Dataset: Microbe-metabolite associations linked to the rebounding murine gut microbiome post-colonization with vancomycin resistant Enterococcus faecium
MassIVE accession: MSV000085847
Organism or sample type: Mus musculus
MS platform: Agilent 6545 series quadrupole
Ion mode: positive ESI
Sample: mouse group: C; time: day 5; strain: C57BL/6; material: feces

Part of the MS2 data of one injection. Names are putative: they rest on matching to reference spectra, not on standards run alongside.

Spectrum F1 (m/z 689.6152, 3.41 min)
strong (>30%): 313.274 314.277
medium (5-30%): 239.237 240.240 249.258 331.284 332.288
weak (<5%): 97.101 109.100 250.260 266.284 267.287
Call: Unknown.

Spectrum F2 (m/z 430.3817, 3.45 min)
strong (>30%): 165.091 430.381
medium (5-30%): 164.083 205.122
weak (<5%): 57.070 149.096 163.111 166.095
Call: Unknown.

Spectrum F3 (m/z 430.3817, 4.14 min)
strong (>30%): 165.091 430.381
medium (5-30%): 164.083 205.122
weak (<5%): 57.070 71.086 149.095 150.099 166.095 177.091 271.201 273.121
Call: No annotation.

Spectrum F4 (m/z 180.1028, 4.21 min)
strong (>30%): 77.038 [C6H5+] 106.065 [C7H8N+ (C3H6O2 lost)] 120.080 [C8H10N+ (C2H4O2 lost)]
medium (5-30%): 79.053 [C6H7+] 91.054 [C7H7+ (C3H7NO2 lost)] 103.054 [C8H7+ (C2H7NO2 lost)] 121.088
weak (<5%): 92.049 [C6H6N+ (C4H8O2 lost)] 105.056 107.074
Call: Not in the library, but it fragments like 2-Hydroxy-N-phenylpropanamide (CC(O)C(=O)Nc1ccccc1) offset by +14.0157 = +CH2. 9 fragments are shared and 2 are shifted. Ion C10H14NO2+, neutral C10H13NO2. Treat the relationship as a lead only.

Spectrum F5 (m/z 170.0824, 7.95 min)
strong (>30%): 134.060 [C8H8NO+ (2 H2O lost)] 152.070 [C8H10NO2+ (H2O lost)]
medium (5-30%): 124.075 [C7H10NO+ (CH2O2 lost)]
weak (<5%): 96.081 [C6H10N+ (C2H2O3 lost)] 106.065 [C7H8N+ (CH2O2 + H2O lost)]
Call: Level 2: pyridoxine | C8H11NO3 | [M+H]+ | Cc1ncc(CO)c(CO)c1O. Belongs to Organoheterocyclic compounds > Pyridines and derivatives.
